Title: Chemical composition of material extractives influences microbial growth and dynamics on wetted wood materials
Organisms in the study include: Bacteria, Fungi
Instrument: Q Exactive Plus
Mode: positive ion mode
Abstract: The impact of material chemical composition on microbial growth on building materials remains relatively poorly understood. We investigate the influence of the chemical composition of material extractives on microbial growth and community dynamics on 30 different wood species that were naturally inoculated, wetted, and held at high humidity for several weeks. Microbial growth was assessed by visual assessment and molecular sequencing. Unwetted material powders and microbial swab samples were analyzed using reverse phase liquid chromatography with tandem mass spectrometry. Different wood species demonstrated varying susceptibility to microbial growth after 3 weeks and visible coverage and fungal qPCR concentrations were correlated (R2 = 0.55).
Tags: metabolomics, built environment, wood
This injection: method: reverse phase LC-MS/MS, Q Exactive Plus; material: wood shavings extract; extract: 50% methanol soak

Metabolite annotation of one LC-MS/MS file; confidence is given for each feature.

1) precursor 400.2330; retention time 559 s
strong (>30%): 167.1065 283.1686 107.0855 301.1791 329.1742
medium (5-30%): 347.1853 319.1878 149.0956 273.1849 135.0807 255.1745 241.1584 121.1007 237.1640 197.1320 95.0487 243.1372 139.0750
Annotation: Likely formula C20H30O7 ([M+NH4]+, ion C20H34NO7+).
Assigned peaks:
- m/z 95.0487 C6H7O+
- m/z 107.0855 C8H11+
- m/z 121.1007 C9H13+
- m/z 135.0807 C9H11O+
- m/z 139.0750 C8H11O2+
- m/z 149.0956 C10H13O+
- m/z 167.1065 C10H15O2+
- m/z 197.1320 C15H17+
- m/z 237.1640 C18H21+
- m/z 241.1584 C17H21O+
- m/z 255.1745 C18H23O+
- m/z 273.1849 C18H25O2+
- m/z 283.1686 C19H23O2+
- m/z 301.1791 C19H25O3+ loss of CH9NO4
- m/z 329.1742 C20H25O4+ loss of H9NO3
- m/z 347.1853 C20H27O5+ loss of 2 H2O + NH3

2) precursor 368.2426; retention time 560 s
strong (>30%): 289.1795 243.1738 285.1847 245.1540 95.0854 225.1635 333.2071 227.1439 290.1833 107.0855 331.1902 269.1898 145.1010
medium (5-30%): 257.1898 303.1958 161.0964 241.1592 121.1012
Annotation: Likely formula C20H30O5 ([M+NH4]+, ion C20H34NO5+).
Assigned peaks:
- m/z 95.0854 C7H11+
- m/z 107.0855 C8H11+
- m/z 121.1012 C9H13+
- m/z 145.1010 C11H13+
- m/z 161.0964 C11H13O+
- m/z 225.1635 C17H21+
- m/z 241.1592 C17H21O+
- m/z 243.1738 C17H23O+
- m/z 257.1898 C18H25O+
- m/z 269.1898 C19H25O+ loss of CH9NO4
- m/z 285.1847 C19H25O2+ loss of CH9NO3
- m/z 289.1795 C18H25O3+ loss of C2H9NO2
- m/z 303.1958 C19H27O3+ loss of CH7NO2

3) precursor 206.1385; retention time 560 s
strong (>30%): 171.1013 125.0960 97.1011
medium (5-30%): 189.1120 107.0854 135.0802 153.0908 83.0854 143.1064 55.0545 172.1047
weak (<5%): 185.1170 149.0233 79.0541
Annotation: Likely formula C9H16O4 ([M+NH4]+, ion C9H20NO4+). Class: Fatty Acyls.
Assigned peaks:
- m/z 55.0545 C4H7+
- m/z 79.0541 C6H7+
- m/z 83.0854 C6H11+
- m/z 97.1011 C7H13+
- m/z 107.0854 C8H11+ loss of CH9NO4
- m/z 125.0960 C8H13O+ loss of CH7NO3
- m/z 135.0802 C9H11O+ loss of H9NO3
- m/z 143.1064 C8H15O2+ loss of CH5NO2
- m/z 153.0908 C9H13O2+ loss of 2 H2O + NH3
- m/z 171.1013 C9H15O3+ loss of H2O + NH3
- m/z 189.1120 C9H17O4+ loss of NH3
Possible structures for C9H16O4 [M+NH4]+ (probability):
- Azelaic acid, O=C(O)CCCCCCCC(=O)O (0.36)
- none of these (0.64)

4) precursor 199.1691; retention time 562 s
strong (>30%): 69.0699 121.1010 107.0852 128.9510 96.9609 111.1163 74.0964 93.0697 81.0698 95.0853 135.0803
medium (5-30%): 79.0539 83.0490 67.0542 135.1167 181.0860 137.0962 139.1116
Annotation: Composition C12H23O2+; not identified further.
Assigned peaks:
- m/z 67.0542 C5H7+
- m/z 69.0699 C5H9+
- m/z 79.0539 C6H7+
- m/z 81.0698 C6H9+
- m/z 83.0490 C5H7O+
- m/z 93.0697 C7H9+
- m/z 95.0853 C7H11+
- m/z 107.0852 C8H11+ loss of C4H12O2
- m/z 111.1163 C8H15+ loss of C4H8O2
- m/z 121.1010 C9H13+ loss of C3H10O2
- m/z 135.1167 C10H15+ loss of C2H8O2
- m/z 137.0962 C9H13O+ loss of C3H10O
- m/z 139.1116 C9H15O+ loss of C3H8O

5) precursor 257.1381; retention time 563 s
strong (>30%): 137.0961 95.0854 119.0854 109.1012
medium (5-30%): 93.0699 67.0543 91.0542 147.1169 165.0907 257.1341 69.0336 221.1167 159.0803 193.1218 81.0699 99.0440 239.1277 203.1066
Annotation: Composition C13H21O5+; not identified further.
Assigned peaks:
- m/z 67.0543 C5H7+
- m/z 69.0336 C4H5O+
- m/z 81.0699 C6H9+
- m/z 91.0542 C7H7+
- m/z 93.0699 C7H9+
- m/z 95.0854 C7H11+
- m/z 99.0440 C5H7O2+
- m/z 109.1012 C8H13+
- m/z 119.0854 C9H11+
- m/z 137.0961 C9H13O+
- m/z 147.1169 C11H15+
- m/z 159.0803 C11H11O+ loss of C2H10O4
- m/z 165.0907 C10H13O2+ loss of C3H8O3
- m/z 193.1218 C12H17O2+ loss of CH2O2 + H2O
- m/z 203.1066 C13H15O2+ loss of 3 H2O
- m/z 221.1167 C13H17O3+ loss of 2 H2O
- m/z 239.1277 C13H19O4+ loss of H2O

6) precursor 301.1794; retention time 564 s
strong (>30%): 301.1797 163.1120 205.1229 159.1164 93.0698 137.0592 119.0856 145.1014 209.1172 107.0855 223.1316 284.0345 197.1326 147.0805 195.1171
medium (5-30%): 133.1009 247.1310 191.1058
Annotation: Composition C19H25O3+; not identified further.
Assigned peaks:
- m/z 93.0698 C7H9+
- m/z 107.0855 C8H11+
- m/z 119.0856 C9H11+
- m/z 133.1009 C10H13+
- m/z 137.0592 C8H9O2+
- m/z 145.1014 C11H13+
- m/z 147.0805 C10H11O+
- m/z 159.1164 C12H15+
- m/z 163.1120 C11H15O+
- m/z 191.1058 C12H15O2+
- m/z 195.1171 C15H15+
- m/z 197.1326 C15H17+
- m/z 205.1229 C13H17O2+ loss of C6H8O
- m/z 209.1172 C12H17O3+ loss of C7H8
- m/z 301.1797 C19H25O3+ (precursor)
Possible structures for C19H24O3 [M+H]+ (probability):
- 19-oxo-androst-4-ene-3,17-dione, CC12CCC3C(CCC4=CC(=O)CCC43C=O)C1CCC2=O (0.08)
- adrenosterone, CC12CC(=O)C3C(CCC4=CC(=O)CCC43C)C1CCC2=O (0.08)
- CC12CCC(=O)C(O)=C1CCC1C2=CCC2(C)C(=O)CCC12 (0.06)
- none of these (0.78)

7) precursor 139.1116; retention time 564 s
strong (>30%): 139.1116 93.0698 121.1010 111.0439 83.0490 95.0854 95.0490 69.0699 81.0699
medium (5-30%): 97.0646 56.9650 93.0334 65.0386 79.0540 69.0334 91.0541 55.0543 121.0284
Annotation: Composition C9H15O+; not identified further. Co-elutes with 4, which gives this ion as a fragment: possibly formed in the source.
Assigned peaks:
- m/z 55.0543 C4H7+ loss of C5H8O
- m/z 65.0386 C5H5+ loss of C4H10O
- m/z 69.0334 C4H5O+ loss of C5H10
- m/z 69.0699 C5H9+ loss of C4H6O
- m/z 79.0540 C6H7+ loss of C3H8O
- m/z 81.0699 C6H9+ loss of C3H6O
- m/z 83.0490 C5H7O+ loss of C4H8
- m/z 91.0541 C7H7+ loss of C2H8O
- m/z 93.0698 C7H9+ loss of C2H6O
- m/z 95.0490 C6H7O+ loss of C3H8
- m/z 95.0854 C7H11+ loss of C2H4O
- m/z 97.0646 C6H9O+ loss of C3H6
- m/z 121.1010 C9H13+ loss of H2O
- m/z 139.1116 C9H15O+ (precursor)

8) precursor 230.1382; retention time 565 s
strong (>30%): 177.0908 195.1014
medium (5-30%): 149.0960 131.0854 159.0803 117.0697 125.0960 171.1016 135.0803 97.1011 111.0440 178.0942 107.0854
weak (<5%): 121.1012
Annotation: Composition C11H20NO4+; not identified further.
Assigned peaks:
- m/z 97.1011 C7H13+
- m/z 107.0854 C8H11+
- m/z 111.0440 C6H7O2+
- m/z 117.0697 C9H9+
- m/z 121.1012 C9H13+
- m/z 125.0960 C8H13O+
- m/z 131.0854 C10H11+ loss of CH9NO4
- m/z 135.0803 C9H11O+ loss of C2H9NO3
- m/z 149.0960 C10H13O+ loss of CH7NO3
- m/z 159.0803 C11H11O+ loss of H9NO3
- m/z 171.1016 C9H15O3+ loss of C2H5NO
- m/z 177.0908 C11H13O2+ loss of 2 H2O + NH3
- m/z 195.1014 C11H15O3+ loss of H2O + NH3

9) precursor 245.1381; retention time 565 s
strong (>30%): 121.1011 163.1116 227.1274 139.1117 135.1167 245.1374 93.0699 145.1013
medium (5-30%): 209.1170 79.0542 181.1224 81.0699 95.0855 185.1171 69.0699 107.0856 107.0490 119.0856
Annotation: Composition C12H21O5+; not identified further.
Assigned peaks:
- m/z 69.0699 C5H9+
- m/z 79.0542 C6H7+
- m/z 81.0699 C6H9+
- m/z 93.0699 C7H9+
- m/z 95.0855 C7H11+
- m/z 107.0490 C7H7O+
- m/z 107.0856 C8H11+
- m/z 119.0856 C9H11+
- m/z 121.1011 C9H13+
- m/z 135.1167 C10H15+
- m/z 139.1117 C9H15O+
- m/z 145.1013 C11H13+
- m/z 163.1116 C11H15O+ loss of CH6O4
- m/z 181.1224 C11H17O2+ loss of CH2O2 + H2O
- m/z 185.1171 C10H17O3+ loss of C2H4O2
- m/z 209.1170 C12H17O3+ loss of 2 H2O
- m/z 227.1274 C12H19O4+ loss of H2O
- m/z 245.1374 C12H21O5+ (precursor)

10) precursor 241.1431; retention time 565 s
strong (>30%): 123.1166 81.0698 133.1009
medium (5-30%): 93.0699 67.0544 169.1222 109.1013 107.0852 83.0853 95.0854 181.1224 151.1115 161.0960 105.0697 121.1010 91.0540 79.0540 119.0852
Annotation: Composition C13H21O4+; not identified further.
Assigned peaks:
- m/z 67.0544 C5H7+
- m/z 79.0540 C6H7+
- m/z 81.0698 C6H9+
- m/z 83.0853 C6H11+
- m/z 91.0540 C7H7+
- m/z 93.0699 C7H9+
- m/z 95.0854 C7H11+
- m/z 105.0697 C8H9+
- m/z 107.0852 C8H11+
- m/z 109.1013 C8H13+
- m/z 119.0852 C9H11+
- m/z 121.1010 C9H13+
- m/z 123.1166 C9H15+
- m/z 133.1009 C10H13+
- m/z 151.1115 C10H15O+ loss of C3H6O3
- m/z 161.0960 C11H13O+ loss of C2H8O3
- m/z 169.1222 C10H17O2+ loss of C3H4O2
- m/z 181.1224 C11H17O2+ loss of C2H4O2

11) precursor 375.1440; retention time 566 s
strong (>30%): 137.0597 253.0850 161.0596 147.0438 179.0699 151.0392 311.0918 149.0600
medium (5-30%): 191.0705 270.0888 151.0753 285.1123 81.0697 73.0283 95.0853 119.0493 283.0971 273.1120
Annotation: Composition C20H23O7+; not identified further.
Assigned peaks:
- m/z 73.0283 C3H5O2+
- m/z 81.0697 C6H9+
- m/z 95.0853 C7H11+
- m/z 119.0493 C8H7O+
- m/z 137.0597 C8H9O2+
- m/z 147.0438 C9H7O2+
- m/z 149.0600 C9H9O2+
- m/z 151.0392 C8H7O3+
- m/z 151.0753 C9H11O2+
- m/z 161.0596 C10H9O2+
- m/z 179.0699 C10H11O3+
- m/z 191.0705 C11H11O3+
- m/z 253.0850 C16H13O3+
- m/z 270.0888 C16H14O4+•
- m/z 273.1120 C16H17O4+
- m/z 283.0971 C17H15O4+ loss of C3H8O3
- m/z 285.1123 C17H17O4+ loss of C3H6O3
- m/z 311.0918 C18H15O5+ loss of C2H8O2
Possible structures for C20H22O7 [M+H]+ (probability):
- COc1cc(C2Oc3c(OC)cc(C(=O)CCO)cc3C2CO)ccc1O (0.17)
- COc1cc(C2Oc3cc(C=CCO)cc(OC)c3OC2CO)ccc1O (0.03)
- none of these (0.80)

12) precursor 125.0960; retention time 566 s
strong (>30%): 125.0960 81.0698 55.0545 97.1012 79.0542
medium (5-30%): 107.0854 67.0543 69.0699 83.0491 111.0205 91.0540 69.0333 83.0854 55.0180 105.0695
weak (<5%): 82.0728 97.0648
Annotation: Composition C8H13O+; not identified further.
Assigned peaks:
- m/z 55.0180 C3H3O+ loss of C5H10
- m/z 55.0545 C4H7+ loss of C4H6O
- m/z 67.0543 C5H7+ loss of C3H6O
- m/z 69.0333 C4H5O+ loss of C4H8
- m/z 69.0699 C5H9+ loss of C3H4O
- m/z 79.0542 C6H7+ loss of C2H6O
- m/z 81.0698 C6H9+ loss of C2H4O
- m/z 83.0491 C5H7O+ loss of C3H6
- m/z 83.0854 C6H11+ loss of C2H2O
- m/z 91.0540 C7H7+ loss of CH6O
- m/z 97.0648 C6H9O+ loss of C2H4
- m/z 97.1012 C7H13+ loss of CO
- m/z 107.0854 C8H11+ loss of H2O
- m/z 125.0960 C8H13O+ (precursor)

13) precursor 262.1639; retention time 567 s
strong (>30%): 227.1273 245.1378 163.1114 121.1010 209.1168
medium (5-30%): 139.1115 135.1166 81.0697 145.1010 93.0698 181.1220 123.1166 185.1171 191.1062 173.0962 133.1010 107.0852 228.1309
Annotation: Likely formula C12H20O5 ([M+NH4]+, ion C12H24NO5+).
Assigned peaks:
- m/z 81.0697 C6H9+
- m/z 93.0698 C7H9+
- m/z 107.0852 C8H11+
- m/z 121.1010 C9H13+
- m/z 123.1166 C9H15+
- m/z 133.1010 C10H13+
- m/z 135.1166 C10H15+
- m/z 139.1115 C9H15O+
- m/z 145.1010 C11H13+
- m/z 163.1114 C11H15O+ loss of CH9NO4
- m/z 173.0962 C12H13O+ loss of H11NO4
- m/z 181.1220 C11H17O2+ loss of CH7NO3
- m/z 185.1171 C10H17O3+ loss of C2H7NO2
- m/z 191.1062 C12H15O2+ loss of H9NO3
- m/z 209.1168 C12H17O3+ loss of 2 H2O + NH3
- m/z 227.1273 C12H19O4+ loss of H2O + NH3
- m/z 245.1378 C12H21O5+ loss of NH3

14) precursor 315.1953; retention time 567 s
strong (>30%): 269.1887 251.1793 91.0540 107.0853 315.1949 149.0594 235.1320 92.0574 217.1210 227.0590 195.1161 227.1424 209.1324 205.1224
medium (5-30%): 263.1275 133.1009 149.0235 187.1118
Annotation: Composition C20H27O3+; not identified further.
Assigned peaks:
- m/z 91.0540 C7H7+
- m/z 107.0853 C8H11+
- m/z 133.1009 C10H13+
- m/z 149.0235 C8H5O3+
- m/z 149.0594 C9H9O2+
- m/z 187.1118 C13H15O+
- m/z 195.1161 C15H15+
- m/z 205.1224 C13H17O2+
- m/z 209.1324 C16H17+
- m/z 227.1424 C16H19O+ loss of C4H8O2
- m/z 235.1320 C14H19O3+ loss of C6H8
- m/z 251.1793 C19H23+ loss of CH2O2 + H2O
- m/z 269.1887 C19H25O+ loss of CH2O2
- m/z 315.1949 C20H27O3+ (precursor)

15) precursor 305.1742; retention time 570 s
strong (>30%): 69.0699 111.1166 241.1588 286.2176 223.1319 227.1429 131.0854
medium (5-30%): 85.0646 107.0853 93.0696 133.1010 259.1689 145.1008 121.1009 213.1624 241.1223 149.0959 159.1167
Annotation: Composition C18H25O4+; not identified further.
Assigned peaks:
- m/z 69.0699 C5H9+
- m/z 85.0646 C5H9O+
- m/z 93.0696 C7H9+
- m/z 107.0853 C8H11+
- m/z 111.1166 C8H15+
- m/z 121.1009 C9H13+
- m/z 131.0854 C10H11+
- m/z 133.1010 C10H13+
- m/z 145.1008 C11H13+
- m/z 149.0959 C10H13O+
- m/z 159.1167 C12H15+
- m/z 223.1319 C13H19O3+ loss of C5H6O
- m/z 227.1429 C16H19O+ loss of C2H6O3
- m/z 241.1223 C16H17O2+ loss of C2H8O2
- m/z 241.1588 C17H21O+ loss of CH2O2 + H2O
- m/z 259.1689 C17H23O2+ loss of CH2O2

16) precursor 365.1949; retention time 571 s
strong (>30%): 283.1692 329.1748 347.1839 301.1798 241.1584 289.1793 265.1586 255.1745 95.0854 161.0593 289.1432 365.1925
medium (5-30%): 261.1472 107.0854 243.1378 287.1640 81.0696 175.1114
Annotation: Likely formula C20H28O6 ([M+H]+, ion C20H29O6+).
Assigned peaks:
- m/z 81.0696 C6H9+
- m/z 95.0854 C7H11+
- m/z 107.0854 C8H11+
- m/z 161.0593 C10H9O2+
- m/z 175.1114 C12H15O+
- m/z 241.1584 C17H21O+
- m/z 243.1378 C16H19O2+
- m/z 255.1745 C18H23O+
- m/z 261.1472 C16H21O3+
- m/z 265.1586 C19H21O+
- m/z 283.1692 C19H23O2+ loss of CH6O4
- m/z 287.1640 C18H23O3+ loss of C2H6O3
- m/z 289.1432 C17H21O4+ loss of C3H8O2
- m/z 289.1793 C18H25O3+ loss of C2H4O3
- m/z 301.1798 C19H25O3+ loss of CH2O2 + H2O
- m/z 329.1748 C20H25O4+ loss of 2 H2O
- m/z 347.1839 C20H27O5+ loss of H2O
- m/z 365.1925 C20H29O6+ (precursor)

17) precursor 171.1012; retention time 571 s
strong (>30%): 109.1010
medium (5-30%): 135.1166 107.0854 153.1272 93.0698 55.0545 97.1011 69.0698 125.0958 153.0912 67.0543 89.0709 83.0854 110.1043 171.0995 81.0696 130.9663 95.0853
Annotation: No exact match. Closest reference: 6-[(2Z)-pent-2-en-1-yl]oxan-2-one, CCC=CCC1CCCC(=O)O1 ([M+H]+ 169.1223), shifted by +1.9793 (+O -CH2). Ion C9H15O3+, neutral C9H14O3. The scaffold is a hypothesis.
Assigned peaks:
- m/z 55.0545 C4H7+
- m/z 67.0543 C5H7+
- m/z 69.0698 C5H9+
- m/z 81.0696 C6H9+ loss of C3H6O3
- m/z 83.0854 C6H11+ loss of C3H4O3
- m/z 93.0698 C7H9+ loss of C2H6O3
- m/z 95.0853 C7H11+ loss of C2H4O3
- m/z 97.1011 C7H13+ loss of C2H2O3
- m/z 107.0854 C8H11+ loss of CH2O2 + H2O
- m/z 109.1010 C8H13+ loss of CH2O3
- m/z 125.0958 C8H13O+ loss of CH2O2
- m/z 153.0912 C9H13O2+ loss of H2O
- m/z 171.0995 C9H15O3+ (precursor)

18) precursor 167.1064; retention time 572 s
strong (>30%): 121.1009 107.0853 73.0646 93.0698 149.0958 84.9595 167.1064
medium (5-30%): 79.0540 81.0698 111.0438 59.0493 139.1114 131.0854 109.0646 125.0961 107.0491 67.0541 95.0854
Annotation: Composition C10H15O2+; not identified further.
Assigned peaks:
- m/z 59.0493 C3H7O+
- m/z 67.0541 C5H7+
- m/z 73.0646 C4H9O+ loss of C6H6O
- m/z 79.0540 C6H7+ loss of C4H8O2
- m/z 81.0698 C6H9+ loss of C4H6O2
- m/z 93.0698 C7H9+ loss of C3H6O2
- m/z 95.0854 C7H11+ loss of C3H4O2
- m/z 107.0491 C7H7O+ loss of C3H8O
- m/z 107.0853 C8H11+ loss of C2H4O2
- m/z 109.0646 C7H9O+ loss of C3H6O
- m/z 111.0438 C6H7O2+ loss of C4H8
- m/z 121.1009 C9H13+ loss of CH2O2
- m/z 125.0961 C8H13O+ loss of C2H2O
- m/z 131.0854 C10H11+ loss of 2 H2O
- m/z 139.1114 C9H15O+ loss of CO
- m/z 149.0958 C10H13O+ loss of H2O
- m/z 167.1064 C10H15O2+ (precursor)

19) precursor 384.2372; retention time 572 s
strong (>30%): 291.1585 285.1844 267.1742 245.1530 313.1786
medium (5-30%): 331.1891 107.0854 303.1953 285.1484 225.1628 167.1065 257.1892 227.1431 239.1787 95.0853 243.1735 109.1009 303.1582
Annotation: Likely formula C20H30O6 ([M+NH4]+, ion C20H34NO6+).
Assigned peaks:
- m/z 95.0853 C7H11+
- m/z 107.0854 C8H11+
- m/z 109.1009 C8H13+
- m/z 167.1065 C10H15O2+
- m/z 225.1628 C17H21+
- m/z 239.1787 C18H23+
- m/z 243.1735 C17H23O+
- m/z 257.1892 C18H25O+
- m/z 267.1742 C19H23O+
- m/z 285.1484 C18H21O3+ loss of C2H13NO3
- m/z 285.1844 C19H25O2+ loss of CH9NO4
- m/z 291.1585 C17H23O4+ loss of C3H11NO2
- m/z 303.1582 C18H23O4+ loss of C2H11NO2
- m/z 303.1953 C19H27O3+ loss of CH7NO3
- m/z 313.1786 C20H25O3+ loss of H9NO3
- m/z 331.1891 C20H27O4+ loss of 2 H2O + NH3

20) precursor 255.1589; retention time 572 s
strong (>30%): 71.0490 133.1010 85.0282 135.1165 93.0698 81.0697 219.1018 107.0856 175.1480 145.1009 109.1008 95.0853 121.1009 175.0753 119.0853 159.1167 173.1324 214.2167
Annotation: Tentative composition C14H23O4+.
Assigned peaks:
- m/z 71.0490 C4H7O+
- m/z 81.0697 C6H9+
- m/z 85.0282 C4H5O2+
- m/z 93.0698 C7H9+
- m/z 95.0853 C7H11+
- m/z 107.0856 C8H11+
- m/z 109.1008 C8H13+
- m/z 119.0853 C9H11+
- m/z 121.1009 C9H13+
- m/z 133.1010 C10H13+
- m/z 135.1165 C10H15+
- m/z 145.1009 C11H13+
- m/z 159.1167 C12H15+ loss of C2H8O4
- m/z 173.1324 C13H17+ loss of CH6O4
- m/z 175.0753 C11H11O2+ loss of C3H12O2
- m/z 175.1480 C13H19+ loss of CH4O4

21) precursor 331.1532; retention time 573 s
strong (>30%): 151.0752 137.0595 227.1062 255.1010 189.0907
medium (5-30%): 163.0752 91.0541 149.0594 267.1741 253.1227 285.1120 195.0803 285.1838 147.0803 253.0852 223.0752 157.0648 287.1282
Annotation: Likely formula C19H22O5 ([M+H]+, ion C19H23O5+).
Assigned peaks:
- m/z 91.0541 C7H7+
- m/z 137.0595 C8H9O2+
- m/z 147.0803 C10H11O+
- m/z 149.0594 C9H9O2+
- m/z 151.0752 C9H11O2+
- m/z 157.0648 C11H9O+
- m/z 163.0752 C10H11O2+
- m/z 189.0907 C12H13O2+
- m/z 195.0803 C14H11O+
- m/z 227.1062 C15H15O2+
- m/z 253.0852 C16H13O3+ loss of C3H10O2
- m/z 253.1227 C17H17O2+ loss of C2H6O3
- m/z 255.1010 C16H15O3+ loss of C3H8O2
- m/z 285.1120 C17H17O4+ loss of C2H6O
- m/z 287.1282 C17H19O4+ loss of C2H4O

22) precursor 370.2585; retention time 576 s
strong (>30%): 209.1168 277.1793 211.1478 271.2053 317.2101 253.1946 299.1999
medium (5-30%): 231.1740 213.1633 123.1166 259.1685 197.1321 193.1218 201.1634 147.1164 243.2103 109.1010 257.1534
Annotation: Likely formula C20H32O5 ([M+NH4]+, ion C20H36NO5+).
Assigned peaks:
- m/z 109.1010 C8H13+
- m/z 123.1166 C9H15+
- m/z 147.1164 C11H15+
- m/z 193.1218 C12H17O2+
- m/z 197.1321 C15H17+
- m/z 201.1634 C15H21+
- m/z 209.1168 C12H17O3+
- m/z 243.2103 C18H27+
- m/z 253.1946 C19H25+
- m/z 257.1534 C17H21O2+
- m/z 259.1685 C17H23O2+
- m/z 271.2053 C19H27O+ loss of CH9NO4
- m/z 277.1793 C17H25O3+ loss of C3H11NO2
- m/z 299.1999 C20H27O2+ loss of H9NO3
- m/z 317.2101 C20H29O3+ loss of 2 H2O + NH3

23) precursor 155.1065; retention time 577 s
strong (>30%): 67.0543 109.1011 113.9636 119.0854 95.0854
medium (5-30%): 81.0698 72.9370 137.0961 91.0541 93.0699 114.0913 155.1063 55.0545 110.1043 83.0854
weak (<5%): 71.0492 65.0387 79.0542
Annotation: Composition C9H15O2+; not identified further.
Assigned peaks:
- m/z 55.0545 C4H7+
- m/z 65.0387 C5H5+ loss of C4H10O2
- m/z 67.0543 C5H7+ loss of C4H8O2
- m/z 71.0492 C4H7O+ loss of C5H8O
- m/z 79.0542 C6H7+ loss of C3H8O2
- m/z 81.0698 C6H9+ loss of C3H6O2
- m/z 83.0854 C6H11+ loss of C3H4O2
- m/z 91.0541 C7H7+ loss of C2H8O2
- m/z 93.0699 C7H9+ loss of C2H6O2
- m/z 95.0854 C7H11+ loss of C2H4O2
- m/z 109.1011 C8H13+ loss of CH2O2
- m/z 119.0854 C9H11+ loss of 2 H2O
- m/z 137.0961 C9H13O+ loss of H2O
- m/z 155.1063 C9H15O2+ (precursor)

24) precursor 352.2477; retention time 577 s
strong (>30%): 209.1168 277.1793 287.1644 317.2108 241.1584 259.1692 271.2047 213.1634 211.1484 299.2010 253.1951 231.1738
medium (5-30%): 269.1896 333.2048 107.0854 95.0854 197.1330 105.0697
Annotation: Likely formula C20H30O4 ([M+NH4]+, ion C20H34NO4+).
Assigned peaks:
- m/z 95.0854 C7H11+
- m/z 105.0697 C8H9+
- m/z 107.0854 C8H11+
- m/z 209.1168 C12H17O3+
- m/z 231.1738 C16H23O+
- m/z 241.1584 C17H21O+
- m/z 253.1951 C19H25+ loss of CH9NO4
- m/z 259.1692 C17H23O2+ loss of C3H11NO2
- m/z 269.1896 C19H25O+ loss of CH9NO3
- m/z 271.2047 C19H27O+ loss of CH7NO3
- m/z 277.1793 C17H25O3+ loss of C3H9NO
- m/z 299.2010 C20H27O2+ loss of 2 H2O + NH3
- m/z 317.2108 C20H29O3+ loss of H2O + NH3
Possible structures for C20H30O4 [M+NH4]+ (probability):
- 9,13-Epidioxy-8(14)-abieten-18-oic acid, CC(C)C12C=C3CCC4C(C)(C(=O)O)CCCC4(C)C3(CC1)OO2 (0.26)
- CC(C)C1(O)C=C2C(=O)CC3C(C)(C(=O)O)CCCC3(C)C2CC1 (0.10)
- CC(C)C1=CC23CCC4C(C)(C(=O)O)CCCC4(C)C2CC1OO3 (0.08)
- CC1(C(=O)O)CCCC2(C)C3CC4OC(C)(C)C4(O)C=C3CCC12 (0.08)
- CC(C)C12OC1CC1=C(CCC3C(C)(C(=O)O)CCCC13C)C2O (0.04)
- none of these (0.44)

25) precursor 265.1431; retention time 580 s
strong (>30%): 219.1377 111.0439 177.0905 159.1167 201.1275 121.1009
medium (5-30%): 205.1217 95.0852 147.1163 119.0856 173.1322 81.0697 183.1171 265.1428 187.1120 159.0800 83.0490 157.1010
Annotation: Composition C15H21O4+; not identified further.
Assigned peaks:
- m/z 81.0697 C6H9+
- m/z 83.0490 C5H7O+
- m/z 95.0852 C7H11+
- m/z 111.0439 C6H7O2+
- m/z 119.0856 C9H11+
- m/z 121.1009 C9H13+
- m/z 147.1163 C11H15+
- m/z 157.1010 C12H13+
- m/z 159.0800 C11H11O+
- m/z 159.1167 C12H15+
- m/z 173.1322 C13H17+ loss of C2H4O4
- m/z 177.0905 C11H13O2+ loss of C4H8O2
- m/z 183.1171 C14H15+ loss of CH6O4
- m/z 187.1120 C13H15O+ loss of C2H6O3
- m/z 201.1275 C14H17O+ loss of CH2O2 + H2O
- m/z 205.1217 C13H17O2+ loss of C2H4O2
- m/z 219.1377 C14H19O2+ loss of CH2O2
- m/z 265.1428 C15H21O4+ (precursor)

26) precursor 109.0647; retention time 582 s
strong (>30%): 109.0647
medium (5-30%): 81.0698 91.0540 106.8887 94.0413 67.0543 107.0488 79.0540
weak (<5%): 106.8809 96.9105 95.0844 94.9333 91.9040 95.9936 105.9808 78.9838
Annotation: Composition C7H9O+; not identified further.
Assigned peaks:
- m/z 67.0543 C5H7+ loss of C2H2O
- m/z 79.0540 C6H7+ loss of CH2O
- m/z 81.0698 C6H9+ loss of CO
- m/z 91.0540 C7H7+ loss of H2O
- m/z 94.0413 C6H6O+•
- m/z 109.0647 C7H9O+ (precursor)

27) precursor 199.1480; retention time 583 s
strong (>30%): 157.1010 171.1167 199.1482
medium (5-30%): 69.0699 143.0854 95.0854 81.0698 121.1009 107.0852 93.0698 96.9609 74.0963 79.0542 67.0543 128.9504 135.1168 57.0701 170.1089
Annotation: Composition C15H19+; not identified further.
Assigned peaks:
- m/z 57.0701 C4H9+
- m/z 67.0543 C5H7+
- m/z 69.0699 C5H9+
- m/z 79.0542 C6H7+
- m/z 81.0698 C6H9+
- m/z 93.0698 C7H9+
- m/z 95.0854 C7H11+
- m/z 107.0852 C8H11+ loss of C7H8
- m/z 121.1009 C9H13+ loss of C6H6
- m/z 135.1168 C10H15+ loss of C5H4
- m/z 143.0854 C11H11+ loss of C4H8
- m/z 157.1010 C12H13+ loss of C3H6
- m/z 171.1167 C13H15+ loss of C2H4
- m/z 199.1482 C15H19+ (precursor)
Possible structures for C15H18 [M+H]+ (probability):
- guaiazulene, Cc1ccc(C(C)C)cc2c(C)ccc1-2 (0.23)
- none of these (0.77)

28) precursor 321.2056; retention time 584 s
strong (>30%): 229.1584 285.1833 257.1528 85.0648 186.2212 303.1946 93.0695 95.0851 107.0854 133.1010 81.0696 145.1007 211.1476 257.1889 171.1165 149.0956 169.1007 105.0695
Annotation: Composition C19H29O4+; not identified further.
Assigned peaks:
- m/z 81.0696 C6H9+
- m/z 85.0648 C5H9O+
- m/z 93.0695 C7H9+
- m/z 95.0851 C7H11+
- m/z 105.0695 C8H9+
- m/z 107.0854 C8H11+
- m/z 133.1010 C10H13+
- m/z 145.1007 C11H13+
- m/z 149.0956 C10H13O+
- m/z 169.1007 C13H13+
- m/z 171.1165 C13H15+
- m/z 211.1476 C16H19+
- m/z 229.1584 C16H21O+ loss of C3H8O3
- m/z 257.1528 C17H21O2+ loss of C2H8O2
- m/z 257.1889 C18H25O+ loss of CH2O2 + H2O
- m/z 285.1833 C19H25O2+ loss of 2 H2O
- m/z 303.1946 C19H27O3+ loss of H2O

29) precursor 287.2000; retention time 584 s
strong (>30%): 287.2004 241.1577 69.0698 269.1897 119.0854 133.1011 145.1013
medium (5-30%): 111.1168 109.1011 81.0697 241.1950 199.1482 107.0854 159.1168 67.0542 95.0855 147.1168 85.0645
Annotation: Composition C19H27O2+; not identified further.
Assigned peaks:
- m/z 67.0542 C5H7+
- m/z 69.0698 C5H9+
- m/z 81.0697 C6H9+
- m/z 85.0645 C5H9O+
- m/z 95.0855 C7H11+
- m/z 107.0854 C8H11+
- m/z 109.1011 C8H13+
- m/z 111.1168 C8H15+
- m/z 119.0854 C9H11+
- m/z 133.1011 C10H13+
- m/z 145.1013 C11H13+
- m/z 147.1168 C11H15+
- m/z 159.1168 C12H15+
- m/z 199.1482 C15H19+ loss of C4H8O2
- m/z 241.1577 C17H21O+ loss of C2H6O
- m/z 241.1950 C18H25+ loss of CH2O2
- m/z 269.1897 C19H25O+ loss of H2O
- m/z 287.2004 C19H27O2+ (precursor)
